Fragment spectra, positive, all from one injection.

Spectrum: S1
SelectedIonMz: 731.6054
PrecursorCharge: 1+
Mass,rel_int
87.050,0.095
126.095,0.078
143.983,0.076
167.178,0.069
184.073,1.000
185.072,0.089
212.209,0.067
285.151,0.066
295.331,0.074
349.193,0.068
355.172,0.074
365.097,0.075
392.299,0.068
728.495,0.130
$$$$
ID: Level 3: SM 36:1;O2 | C41H83N2O6P | [M+H]+. Observed at 568 s.
Fragment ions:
  143.983 = C4H3NO3P+
  184.073 = C5H15NO4P+

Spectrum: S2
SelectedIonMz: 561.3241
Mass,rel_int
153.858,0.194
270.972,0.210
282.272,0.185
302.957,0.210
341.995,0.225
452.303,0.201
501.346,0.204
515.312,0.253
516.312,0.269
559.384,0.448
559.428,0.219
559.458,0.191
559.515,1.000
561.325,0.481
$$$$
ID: No annotation. Observed at 704 s.

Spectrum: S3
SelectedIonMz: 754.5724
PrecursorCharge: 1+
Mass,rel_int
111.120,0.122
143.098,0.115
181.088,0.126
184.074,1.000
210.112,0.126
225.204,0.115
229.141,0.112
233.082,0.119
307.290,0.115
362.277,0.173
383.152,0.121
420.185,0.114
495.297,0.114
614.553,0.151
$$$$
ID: Tentative composition C43H81NO7P+. Estimated probability 0.59. Observed at 566 s.
Fragment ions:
  181.088 = C13H11N+•
  184.074 = C5H15NO4P+
  210.112 = C11H16NO3+
  233.082 = C13H13O4+
  614.553 = C40H72NO3+

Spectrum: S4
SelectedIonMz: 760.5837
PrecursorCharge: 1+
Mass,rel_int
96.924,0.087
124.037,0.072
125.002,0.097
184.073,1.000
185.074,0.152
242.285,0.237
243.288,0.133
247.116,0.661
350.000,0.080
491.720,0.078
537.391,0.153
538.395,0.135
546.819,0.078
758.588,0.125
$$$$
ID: Level 3: PC 34:1 | C42H82NO8P | [M+H]+. Sum composition; the individual chains are not resolved. Observed at 797 s.
Fragment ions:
  184.073 = C5H15NO4P+
  242.285 = C16H36N+
  537.391 = C28H58O7P+

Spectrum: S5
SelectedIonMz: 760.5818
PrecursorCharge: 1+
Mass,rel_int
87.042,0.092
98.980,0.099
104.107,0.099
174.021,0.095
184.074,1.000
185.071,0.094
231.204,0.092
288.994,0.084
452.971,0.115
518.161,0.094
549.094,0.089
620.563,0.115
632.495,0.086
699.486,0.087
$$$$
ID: PC 34:1, C42H82NO8P, [M+H]+; phosphatidylcholine by its class-specific fragments. Only the total of carbons and double bonds is known. Observed at 636 s.
Fragment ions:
  104.107 = C5H14NO+
  184.074 = C5H15NO4P+
  620.563 = C39H74NO4+

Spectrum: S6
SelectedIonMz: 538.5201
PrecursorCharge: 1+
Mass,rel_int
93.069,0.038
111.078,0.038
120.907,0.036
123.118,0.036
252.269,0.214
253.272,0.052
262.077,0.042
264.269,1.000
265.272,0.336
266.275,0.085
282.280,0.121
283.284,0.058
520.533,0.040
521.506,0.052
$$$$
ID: Cer 18:1;O2/16:0, C34H67NO3, [M+H]+; ceramide by its class-specific fragments. Double-bond positions are not determined. Observed at 768 s.
Fragment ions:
  252.269 = C17H34N+
  264.269 = C18H34N+
  282.280 = C18H36NO+

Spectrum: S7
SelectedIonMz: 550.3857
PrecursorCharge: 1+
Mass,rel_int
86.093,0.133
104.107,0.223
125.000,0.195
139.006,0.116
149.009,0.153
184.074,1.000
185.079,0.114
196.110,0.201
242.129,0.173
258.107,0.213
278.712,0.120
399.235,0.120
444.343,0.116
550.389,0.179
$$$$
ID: Level 3: LPC 20:1 | C28H56NO7P | [M+H]+. Observed at 459 s.
Fragment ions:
  104.107 = C5H14NO+
  125.000 = C2H6O4P+
  184.074 = C5H15NO4P+
  196.110 = C7H19NO3P+
  550.389 = C28H57NO7P+ precursor

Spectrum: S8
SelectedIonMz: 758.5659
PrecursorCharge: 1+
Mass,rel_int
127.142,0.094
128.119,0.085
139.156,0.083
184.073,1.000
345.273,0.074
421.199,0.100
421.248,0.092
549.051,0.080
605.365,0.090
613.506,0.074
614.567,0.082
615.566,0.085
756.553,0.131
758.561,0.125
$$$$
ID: PC 34:2, C42H80NO8P, [M+H]+; phosphatidylcholine by its class-specific fragments. Only the total of carbons and double bonds is known. Observed at 558 s.
Fragment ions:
  184.073 = C5H15NO4P+
  421.199 = C19H34O8P+
  614.567 = C37H77NO3P+
  758.561 = C42H81NO8P+ precursor

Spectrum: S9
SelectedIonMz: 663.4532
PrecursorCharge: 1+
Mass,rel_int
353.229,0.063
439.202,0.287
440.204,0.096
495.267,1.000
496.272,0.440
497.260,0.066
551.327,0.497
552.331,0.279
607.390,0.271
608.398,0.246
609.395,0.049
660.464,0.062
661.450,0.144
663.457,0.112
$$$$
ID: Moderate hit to Tris(2,4-di-tert-butylphenyl)phosphate, CC(C)(C)c1ccc(OP(=O)(Oc2ccc(C(C)(C)C)cc2C(C)(C)C)Oc2ccc(C(C)(C)C)cc2C(C)(C)C)c(C(C)(C)C)c1; C42H63O4P as [M+H]+. The formula is firmer than the structure. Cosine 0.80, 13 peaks. Observed at 604 s.
Fragment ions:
  439.202 = C26H32O4P+
  495.267 = C30H40O4P+
  551.327 = C34H48O4P+
  607.390 = C38H56O4P+ (C4H8 lost)
  608.398 = C38H57O4P+•

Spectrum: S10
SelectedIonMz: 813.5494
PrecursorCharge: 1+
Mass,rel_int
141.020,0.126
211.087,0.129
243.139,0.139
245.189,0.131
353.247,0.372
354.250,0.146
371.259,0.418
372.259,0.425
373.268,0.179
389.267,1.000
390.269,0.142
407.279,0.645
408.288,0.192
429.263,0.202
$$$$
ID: Composition C48H77O10+; not identified further. Estimated probability 0.95. Observed at 328 s.
Fragment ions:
  243.139 = C16H19O2+
  245.189 = C17H25O+
  353.247 = C24H33O2+
  371.259 = C24H35O3+
  389.267 = C24H37O4+
  407.279 = C24H39O5+
  408.288 = C24H40O5+•
  429.263 = C26H37O5+

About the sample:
Source: Mus musculus
MS platform: maXis
Preparation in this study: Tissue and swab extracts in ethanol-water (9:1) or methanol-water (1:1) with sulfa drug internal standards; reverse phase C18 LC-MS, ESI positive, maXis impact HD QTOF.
Run details: sex: female; method: extraction ethanol-water (9:1); C18 positive ESI; extract: ethanol-water (9:1); health: healthy; genotype: specific pathogen free
Dataset: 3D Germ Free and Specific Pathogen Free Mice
